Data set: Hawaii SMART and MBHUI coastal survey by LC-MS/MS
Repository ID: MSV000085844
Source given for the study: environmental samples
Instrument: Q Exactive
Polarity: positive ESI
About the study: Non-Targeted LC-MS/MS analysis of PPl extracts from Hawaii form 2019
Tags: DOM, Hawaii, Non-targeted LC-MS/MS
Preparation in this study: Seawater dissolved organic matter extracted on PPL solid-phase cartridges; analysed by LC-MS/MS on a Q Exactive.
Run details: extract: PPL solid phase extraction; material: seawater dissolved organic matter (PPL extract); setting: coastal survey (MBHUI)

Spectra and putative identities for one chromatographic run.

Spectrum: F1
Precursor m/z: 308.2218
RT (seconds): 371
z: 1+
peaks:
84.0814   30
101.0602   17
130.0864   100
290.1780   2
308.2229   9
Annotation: The ion is C18H30NO3+.
Peak formulas, by exact mass: 308.2229: C18H30NO3+ precursor; 130.0864: C6H12NO2+; 101.0602: C5H9O2+; 84.0814: C5H10N+

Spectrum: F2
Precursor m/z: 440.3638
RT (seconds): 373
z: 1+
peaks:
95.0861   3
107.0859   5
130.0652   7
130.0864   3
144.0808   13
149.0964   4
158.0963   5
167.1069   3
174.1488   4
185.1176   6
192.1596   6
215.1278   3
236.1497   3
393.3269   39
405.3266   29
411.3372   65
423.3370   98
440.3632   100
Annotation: Likely formula C28H45N3O ([M+H]+, ion C28H46N3O+).
Peak formulas, by exact mass: 440.3632: C28H46N3O+ precursor; 423.3370: C28H43N2O+ loss of NH3; 411.3372: C27H43N2O+ loss of CH3N; 405.3266: C28H41N2+ loss of H2O + NH3; 393.3269: C27H41N2+ loss of CH5NO; 158.0963: C11H12N+; 144.0808: C10H10N+; 130.0652: C9H8N+; 107.0859: C8H11+

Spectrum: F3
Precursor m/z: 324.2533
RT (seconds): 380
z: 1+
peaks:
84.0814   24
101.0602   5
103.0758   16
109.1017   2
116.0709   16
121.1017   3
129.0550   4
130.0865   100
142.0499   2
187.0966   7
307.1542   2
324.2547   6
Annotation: Likely formula C19H33NO3 ([M+H]+, ion C19H34NO3+).
Peak formulas, by exact mass: 324.2547: C19H34NO3+ precursor; 130.0865: C6H12NO2+; 116.0709: C5H10NO2+; 103.0758: C5H11O2+; 101.0602: C5H9O2+; 84.0814: C5H10N+

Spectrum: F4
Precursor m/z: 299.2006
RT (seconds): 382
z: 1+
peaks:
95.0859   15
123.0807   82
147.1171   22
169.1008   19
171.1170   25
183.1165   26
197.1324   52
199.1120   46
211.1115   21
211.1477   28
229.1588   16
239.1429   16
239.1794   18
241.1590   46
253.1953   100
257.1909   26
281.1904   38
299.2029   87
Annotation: The ion is C20H27O2+.
Peak formulas, by exact mass: 299.2029: C20H27O2+ precursor; 281.1904: C20H25O+ loss of H2O; 257.1909: C18H25O+ loss of C2H2O; 253.1953: C19H25+ loss of CH2O2; 241.1590: C17H21O+ loss of C3H6O; 239.1794: C18H23+ loss of C2H4O2; 239.1429: C17H19O+ loss of C3H8O; 229.1588: C16H21O+ loss of C4H6O; 211.1115: C15H15O+ loss of C5H12O; 199.1120: C14H15O+; 197.1324: C15H17+; 183.1165: C14H15+; 171.1170: C13H15+; 169.1008: C13H13+; 147.1171: C11H15+; 123.0807: C8H11O+; 95.0859: C7H11+

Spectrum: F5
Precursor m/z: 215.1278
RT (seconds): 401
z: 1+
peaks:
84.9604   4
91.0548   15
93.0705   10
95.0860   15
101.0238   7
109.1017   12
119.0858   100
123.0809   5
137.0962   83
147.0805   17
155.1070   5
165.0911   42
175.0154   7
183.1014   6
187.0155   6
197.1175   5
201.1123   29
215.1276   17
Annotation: Likely formula C11H18O4 ([M+H]+, ion C11H19O4+).
Ranked candidates for C11H18O4 [M+H]+: 3-cyclohexyl-4-methoxy-4-oxobutanoic acid, COC(=O)C(CC(=O)O)C1CCCCC1 0.08; 2-(cyclohexylmethyl)-3-methoxy-3-oxopropanoic acid, COC(=O)C(CC1CCCCC1)C(=O)O 0.04; other 0.88
Peak formulas, by exact mass: 215.1276: C11H19O4+ precursor; 201.1123: C10H17O4+ loss of CH2; 197.1175: C11H17O3+ loss of H2O; 183.1014: C10H15O3+ loss of CH4O; 165.0911: C10H13O2+ loss of CH6O2; 155.1070: C9H15O2+ loss of C2H4O2; 147.0805: C10H11O+ loss of CH8O3; 137.0962: C9H13O+ loss of C2H6O3; 123.0809: C8H11O+ loss of C3H8O3; 119.0858: C9H11+ loss of C2H8O4; 109.1017: C8H13+; 101.0238: C4H5O3+; 95.0860: C7H11+; 93.0705: C7H9+; 91.0548: C7H7+

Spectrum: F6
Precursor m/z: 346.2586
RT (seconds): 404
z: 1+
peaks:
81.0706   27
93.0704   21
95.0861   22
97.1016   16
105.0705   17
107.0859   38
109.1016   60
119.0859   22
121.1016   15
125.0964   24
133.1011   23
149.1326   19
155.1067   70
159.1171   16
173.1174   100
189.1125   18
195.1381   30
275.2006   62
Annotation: Likely formula C18H32O5 ([M+NH4]+, ion C18H36NO5+). Class: Fatty Acyls.
Peak formulas, by exact mass: 275.2006: C18H27O2+ loss of H9NO3; 189.1125: C9H17O4+; 173.1174: C9H17O3+; 159.1171: C12H15+; 155.1067: C9H15O2+; 149.1326: C11H17+; 133.1011: C10H13+; 125.0964: C8H13O+; 121.1016: C9H13+; 119.0859: C9H11+; 109.1016: C8H13+; 107.0859: C8H11+; 105.0705: C8H9+; 97.1016: C7H13+; 95.0861: C7H11+; 93.0704: C7H9+; 81.0706: C6H9+

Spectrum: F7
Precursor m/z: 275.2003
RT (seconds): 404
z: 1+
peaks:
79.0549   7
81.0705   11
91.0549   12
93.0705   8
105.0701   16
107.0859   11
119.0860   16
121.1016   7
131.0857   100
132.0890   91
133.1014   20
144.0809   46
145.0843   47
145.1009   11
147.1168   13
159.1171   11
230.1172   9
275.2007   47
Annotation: The ion is C18H27O2+.
Peak formulas, by exact mass: 275.2007: C18H27O2+ precursor; 159.1171: C12H15+; 147.1168: C11H15+; 145.1009: C11H13+; 133.1014: C10H13+; 131.0857: C10H11+; 121.1016: C9H13+; 119.0860: C9H11+; 107.0859: C8H11+; 105.0701: C8H9+; 93.0705: C7H9+; 91.0549: C7H7+; 81.0705: C6H9+; 79.0549: C6H7+

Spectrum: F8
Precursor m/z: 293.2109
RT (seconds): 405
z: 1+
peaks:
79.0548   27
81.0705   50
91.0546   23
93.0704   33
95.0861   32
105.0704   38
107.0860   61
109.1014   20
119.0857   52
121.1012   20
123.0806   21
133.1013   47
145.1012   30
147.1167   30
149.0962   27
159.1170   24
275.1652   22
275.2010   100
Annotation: The ion is C18H29O3+.
Peak formulas, by exact mass: 275.2010: C18H27O2+ loss of H2O; 159.1170: C12H15+; 149.0962: C10H13O+; 147.1167: C11H15+; 145.1012: C11H13+; 133.1013: C10H13+; 123.0806: C8H11O+; 121.1012: C9H13+; 119.0857: C9H11+; 109.1014: C8H13+; 107.0860: C8H11+; 105.0704: C8H9+; 95.0861: C7H11+; 93.0704: C7H9+; 91.0546: C7H7+; 81.0705: C6H9+; 79.0548: C6H7+

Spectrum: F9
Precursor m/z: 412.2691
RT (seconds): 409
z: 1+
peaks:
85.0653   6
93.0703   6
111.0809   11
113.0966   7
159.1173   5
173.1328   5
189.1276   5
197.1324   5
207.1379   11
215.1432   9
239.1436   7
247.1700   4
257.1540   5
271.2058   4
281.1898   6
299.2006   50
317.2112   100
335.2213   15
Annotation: Likely formula C22H34O6 ([M+NH4]+, ion C22H38NO6+).
Peak formulas, by exact mass: 317.2112: C20H29O3+ loss of C2H9NO3; 299.2006: C20H27O2+; 281.1898: C20H25O+; 247.1700: C16H23O2+; 215.1432: C15H19O+; 207.1379: C13H19O2+; 197.1324: C15H17+; 189.1276: C13H17O+; 173.1328: C13H17+; 159.1173: C12H15+; 113.0966: C7H13O+; 111.0809: C7H11O+; 93.0703: C7H9+; 85.0653: C5H9O+

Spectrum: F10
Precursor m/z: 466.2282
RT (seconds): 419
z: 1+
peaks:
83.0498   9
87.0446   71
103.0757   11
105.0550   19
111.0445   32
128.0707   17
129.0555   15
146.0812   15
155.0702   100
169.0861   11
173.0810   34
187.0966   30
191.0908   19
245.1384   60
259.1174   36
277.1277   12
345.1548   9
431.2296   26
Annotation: Likely formula C20H32O11 ([M+NH4]+, ion C20H36NO11+).
Ranked candidates for C20H32O11 [M+NH4]+: CC(O)CC(=O)OC(C)CC(=O)OC(C)CC(=O)OC(C)CC(=O)OC(C)CC(=O)O 0.34; other 0.66
Peak formulas, by exact mass: 345.1548: C16H25O8+; 259.1174: C12H19O6+; 245.1384: C12H21O5+; 187.0966: C9H15O4+; 173.0810: C8H13O4+; 169.0861: C9H13O3+; 155.0702: C8H11O3+; 129.0555: C6H9O3+; 111.0445: C6H7O2+; 105.0550: C4H9O3+; 103.0757: C5H11O2+; 87.0446: C4H7O2+; 83.0498: C5H7O+

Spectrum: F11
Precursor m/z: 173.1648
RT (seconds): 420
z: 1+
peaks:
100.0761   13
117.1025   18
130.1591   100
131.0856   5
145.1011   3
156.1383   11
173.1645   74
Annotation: Likely formula C9H20N2O ([M+H]+, ion C9H21N2O+). Class: Organic carbonic acids and derivatives.
Ranked candidates for C9H20N2O [M+H]+: 1,1-dibutylurea, CCCCN(CCCC)C(N)=O 0.46; other 0.54
Peak formulas, by exact mass: 173.1645: C9H21N2O+ precursor; 156.1383: C9H18NO+ loss of NH3; 130.1591: C8H20N+ loss of HNCO; 117.1025: C5H13N2O+ loss of C4H8; 100.0761: C5H10NO+ loss of C4H11N

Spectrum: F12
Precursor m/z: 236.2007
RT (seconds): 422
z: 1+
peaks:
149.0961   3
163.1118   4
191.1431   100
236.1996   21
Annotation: The ion is C15H26NO+.
Peak formulas, by exact mass: 236.1996: C15H26NO+ precursor; 191.1431: C13H19O+ loss of C2H7N

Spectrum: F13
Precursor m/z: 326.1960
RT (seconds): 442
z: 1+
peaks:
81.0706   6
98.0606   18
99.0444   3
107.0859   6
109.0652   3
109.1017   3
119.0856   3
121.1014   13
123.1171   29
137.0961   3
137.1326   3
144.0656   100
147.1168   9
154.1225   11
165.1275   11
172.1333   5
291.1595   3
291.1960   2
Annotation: Tentative composition C17H28NO5+.
Peak formulas, by exact mass: 172.1333: C9H18NO2+; 165.1275: C11H17O+; 154.1225: C9H16NO+; 147.1168: C11H15+; 144.0656: C6H10NO3+; 123.1171: C9H15+; 121.1014: C9H13+; 107.0859: C8H11+; 98.0606: C5H8NO+; 81.0706: C6H9+

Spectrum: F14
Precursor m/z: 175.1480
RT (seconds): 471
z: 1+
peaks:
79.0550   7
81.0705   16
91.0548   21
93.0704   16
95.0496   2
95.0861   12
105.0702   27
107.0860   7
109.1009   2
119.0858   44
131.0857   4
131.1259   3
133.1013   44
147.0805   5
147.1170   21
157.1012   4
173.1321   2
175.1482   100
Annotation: The ion is C13H19+. Possibly formed in the source.
Peak formulas, by exact mass: 175.1482: C13H19+ precursor; 147.1170: C11H15+ loss of C2H4; 133.1013: C10H13+ loss of C3H6; 131.0857: C10H11+ loss of C3H8; 119.0858: C9H11+ loss of C4H8; 109.1009: C8H13+ loss of C5H6; 107.0860: C8H11+ loss of C5H8; 105.0702: C8H9+ loss of C5H10; 95.0861: C7H11+ loss of C6H8; 93.0704: C7H9+ loss of C6H10; 91.0548: C7H7+ loss of C6H12; 81.0705: C6H9+ loss of C7H10; 79.0550: C6H7+ loss of C7H12

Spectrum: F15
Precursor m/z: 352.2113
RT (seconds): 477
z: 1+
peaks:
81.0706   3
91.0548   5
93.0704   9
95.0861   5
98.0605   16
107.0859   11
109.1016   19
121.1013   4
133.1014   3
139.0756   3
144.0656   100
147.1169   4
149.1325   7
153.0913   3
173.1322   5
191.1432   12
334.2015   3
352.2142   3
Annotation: Likely formula C19H29NO5 ([M+H]+, ion C19H30NO5+).
Peak formulas, by exact mass: 352.2142: C19H30NO5+ precursor; 191.1432: C13H19O+; 173.1322: C13H17+; 149.1325: C11H17+; 144.0656: C6H10NO3+; 121.1013: C9H13+; 109.1016: C8H13+; 107.0859: C8H11+; 98.0605: C5H8NO+; 95.0861: C7H11+; 93.0704: C7H9+; 91.0548: C7H7+

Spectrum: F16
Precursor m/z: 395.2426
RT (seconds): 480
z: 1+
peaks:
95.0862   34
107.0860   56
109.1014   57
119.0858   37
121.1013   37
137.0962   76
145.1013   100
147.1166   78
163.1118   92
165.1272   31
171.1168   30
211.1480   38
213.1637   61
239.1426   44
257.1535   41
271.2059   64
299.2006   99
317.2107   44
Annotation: Likely formula C22H34O6 ([M+H]+, ion C22H35O6+).
Peak formulas, by exact mass: 299.2006: C20H27O2+ loss of C2H8O4; 271.2059: C19H27O+; 213.1637: C16H21+; 211.1480: C16H19+; 171.1168: C13H15+; 165.1272: C11H17O+; 163.1118: C11H15O+; 147.1166: C11H15+; 145.1013: C11H13+; 137.0962: C9H13O+; 121.1013: C9H13+; 119.0858: C9H11+; 109.1014: C8H13+; 107.0860: C8H11+; 95.0862: C7H11+

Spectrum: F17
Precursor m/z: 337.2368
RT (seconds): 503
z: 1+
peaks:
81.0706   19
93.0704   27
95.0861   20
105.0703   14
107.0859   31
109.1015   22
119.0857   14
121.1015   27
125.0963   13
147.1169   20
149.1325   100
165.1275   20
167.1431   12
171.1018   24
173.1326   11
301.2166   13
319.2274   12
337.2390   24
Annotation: The ion is C20H33O4+.
Peak formulas, by exact mass: 337.2390: C20H33O4+ precursor; 319.2274: C20H31O3+ loss of H2O; 301.2166: C20H29O2+ loss of 2 H2O; 173.1326: C13H17+; 171.1018: C9H15O3+; 167.1431: C11H19O+; 165.1275: C11H17O+; 149.1325: C11H17+; 147.1169: C11H15+; 125.0963: C8H13O+; 121.1015: C9H13+; 119.0857: C9H11+; 109.1015: C8H13+; 107.0859: C8H11+; 105.0703: C8H9+; 95.0861: C7H11+; 93.0704: C7H9+; 81.0706: C6H9+

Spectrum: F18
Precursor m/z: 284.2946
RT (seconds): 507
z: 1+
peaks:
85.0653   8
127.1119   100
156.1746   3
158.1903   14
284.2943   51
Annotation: The ion is C18H38NO+.
Peak formulas, by exact mass: 284.2943: C18H38NO+ precursor; 158.1903: C10H24N+; 127.1119: C8H15O+; 85.0653: C5H9O+

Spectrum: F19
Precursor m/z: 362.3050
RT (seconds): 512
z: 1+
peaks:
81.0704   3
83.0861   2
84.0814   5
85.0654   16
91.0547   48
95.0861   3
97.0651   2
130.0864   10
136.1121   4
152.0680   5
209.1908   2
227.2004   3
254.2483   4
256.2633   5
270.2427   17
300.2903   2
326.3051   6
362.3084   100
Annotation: The ion is C23H40NO2+.
Peak formulas, by exact mass: 362.3084: C23H40NO2+ precursor; 270.2427: C16H32NO2+ loss of C7H8; 256.2633: C16H34NO+; 254.2483: C16H32NO+; 227.2004: C14H27O2+; 209.1908: C14H25O+; 136.1121: C9H14N+; 130.0864: C6H12NO2+; 97.0651: C6H9O+; 95.0861: C7H11+; 91.0547: C7H7+; 85.0654: C5H9O+; 84.0814: C5H10N+; 83.0861: C6H11+; 81.0704: C6H9+

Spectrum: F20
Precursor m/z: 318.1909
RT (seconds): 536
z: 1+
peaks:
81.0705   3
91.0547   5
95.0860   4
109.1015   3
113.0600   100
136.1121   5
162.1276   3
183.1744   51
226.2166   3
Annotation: Likely formula C15H24O6 ([M+NH4]+, ion C15H28NO6+).
Peak formulas, by exact mass: 183.1744: C12H23O+; 113.0600: C6H9O2+; 91.0547: C7H7+

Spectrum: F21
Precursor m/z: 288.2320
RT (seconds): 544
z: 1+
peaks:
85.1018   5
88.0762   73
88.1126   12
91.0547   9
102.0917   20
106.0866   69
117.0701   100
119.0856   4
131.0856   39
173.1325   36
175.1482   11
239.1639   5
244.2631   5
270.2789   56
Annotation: The ion is C19H30NO+.
Peak formulas, by exact mass: 175.1482: C13H19+; 173.1325: C13H17+; 131.0856: C10H11+; 119.0856: C9H11+; 117.0701: C9H9+; 102.0917: C5H12NO+; 91.0547: C7H7+; 88.1126: C5H14N+; 88.0762: C4H10NO+; 85.1018: C6H13+

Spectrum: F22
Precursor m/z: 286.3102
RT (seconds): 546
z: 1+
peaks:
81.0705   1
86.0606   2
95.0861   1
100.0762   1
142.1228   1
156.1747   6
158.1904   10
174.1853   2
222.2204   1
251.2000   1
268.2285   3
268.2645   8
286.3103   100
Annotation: The ion is C18H40NO+.
Peak formulas, by exact mass: 286.3103: C18H40NO+ precursor; 174.1853: C10H24NO+; 158.1904: C10H24N+; 156.1747: C10H22N+; 95.0861: C7H11+; 81.0705: C6H9+

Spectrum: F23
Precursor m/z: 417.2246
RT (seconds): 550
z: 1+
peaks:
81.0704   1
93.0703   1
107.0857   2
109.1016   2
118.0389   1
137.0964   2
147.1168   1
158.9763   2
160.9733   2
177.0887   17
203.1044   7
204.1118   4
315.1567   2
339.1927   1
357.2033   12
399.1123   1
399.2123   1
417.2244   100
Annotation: Likely formula C22H34O6 ([M+Na]+, ion C22H34NaO6+).
Peak formulas, by exact mass: 417.2244: C22H34NaO6+ precursor; 315.1567: C17H24NaO4+; 203.1044: C11H16NaO2+; 177.0887: C9H14NaO2+; 147.1168: C11H15+; 137.0964: C9H13O+; 109.1016: C8H13+; 107.0857: C8H11+; 93.0703: C7H9+; 81.0704: C6H9+

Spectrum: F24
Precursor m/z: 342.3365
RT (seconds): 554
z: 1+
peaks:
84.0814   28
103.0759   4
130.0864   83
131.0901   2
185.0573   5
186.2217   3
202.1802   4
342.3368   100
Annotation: Likely formula C21H44NO2 ([M]+, ion C21H44NO2+).
Ranked candidates for C21H44NO2 [M]+: CCCCCCCCCC[N+](C)(C)CCCCCCCCC(=O)O (in silico) 0.12; other 0.88
Peak formulas, by exact mass: 342.3368: C21H44NO2+ precursor; 202.1802: C11H24NO2+; 130.0864: C6H12NO2+; 103.0759: C5H11O2+; 84.0814: C5H10N+

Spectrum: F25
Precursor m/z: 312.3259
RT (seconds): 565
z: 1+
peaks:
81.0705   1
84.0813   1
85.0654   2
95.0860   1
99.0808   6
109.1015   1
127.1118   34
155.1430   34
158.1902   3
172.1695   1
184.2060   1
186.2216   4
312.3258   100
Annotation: The ion is C20H42NO+.
Peak formulas, by exact mass: 312.3258: C20H42NO+ precursor; 186.2216: C12H28N+; 158.1902: C10H24N+; 155.1430: C10H19O+; 127.1118: C8H15O+; 99.0808: C6H11O+; 95.0860: C7H11+; 85.0654: C5H9O+; 81.0705: C6H9+

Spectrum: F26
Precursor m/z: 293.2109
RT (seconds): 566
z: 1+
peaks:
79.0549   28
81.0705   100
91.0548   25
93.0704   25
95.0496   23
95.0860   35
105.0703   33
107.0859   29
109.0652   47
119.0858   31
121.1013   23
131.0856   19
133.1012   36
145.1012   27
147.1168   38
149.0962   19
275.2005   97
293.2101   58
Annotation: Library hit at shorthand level: FA 18:2;O3 | C18H32O5 | [M+H-2H2O]+. The places of the oxygens and of any double bond are not determined.
Peak formulas, by exact mass: 293.2101: C18H29O3+ precursor; 275.2005: C18H27O2+ loss of H2O; 149.0962: C10H13O+; 147.1168: C11H15+; 145.1012: C11H13+; 133.1012: C10H13+; 131.0856: C10H11+; 121.1013: C9H13+; 119.0858: C9H11+; 109.0652: C7H9O+; 107.0859: C8H11+; 105.0703: C8H9+; 95.0860: C7H11+; 95.0496: C6H7O+; 93.0704: C7H9+; 91.0548: C7H7+; 81.0705: C6H9+; 79.0549: C6H7+

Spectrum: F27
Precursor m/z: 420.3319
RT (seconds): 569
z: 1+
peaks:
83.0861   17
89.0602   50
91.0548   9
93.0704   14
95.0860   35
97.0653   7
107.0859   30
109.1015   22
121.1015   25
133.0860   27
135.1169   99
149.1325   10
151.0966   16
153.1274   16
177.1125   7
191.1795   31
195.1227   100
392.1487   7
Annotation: Likely formula C22H42O6 ([M+NH4]+, ion C22H46NO6+).
Peak formulas, by exact mass: 195.1227: C8H19O5+; 191.1795: C14H23+; 153.1274: C10H17O+; 151.0966: C6H15O4+; 149.1325: C11H17+; 135.1169: C10H15+; 121.1015: C9H13+; 109.1015: C8H13+; 107.0859: C8H11+; 97.0653: C6H9O+; 95.0860: C7H11+; 93.0704: C7H9+; 91.0548: C7H7+; 83.0861: C6H11+

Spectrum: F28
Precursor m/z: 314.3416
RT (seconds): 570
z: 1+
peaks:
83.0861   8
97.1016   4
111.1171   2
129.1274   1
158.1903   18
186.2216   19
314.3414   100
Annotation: The ion is C20H44NO+.
Peak formulas, by exact mass: 314.3414: C20H44NO+ precursor; 186.2216: C12H28N+; 158.1903: C10H24N+; 111.1171: C8H15+; 97.1016: C7H13+; 83.0861: C6H11+

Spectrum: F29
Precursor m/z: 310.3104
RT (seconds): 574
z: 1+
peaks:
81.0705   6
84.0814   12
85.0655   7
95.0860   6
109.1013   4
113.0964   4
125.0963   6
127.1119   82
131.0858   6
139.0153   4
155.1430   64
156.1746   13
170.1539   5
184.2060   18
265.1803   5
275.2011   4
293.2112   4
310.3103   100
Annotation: Tentative composition C20H40NO+.
Peak formulas, by exact mass: 310.3103: C20H40NO+ precursor; 184.2060: C12H26N+; 170.1539: C10H20NO+; 156.1746: C10H22N+; 155.1430: C10H19O+; 127.1119: C8H15O+; 125.0963: C8H13O+; 113.0964: C7H13O+; 109.1013: C8H13+; 95.0860: C7H11+; 85.0655: C5H9O+; 84.0814: C5H10N+; 81.0705: C6H9+
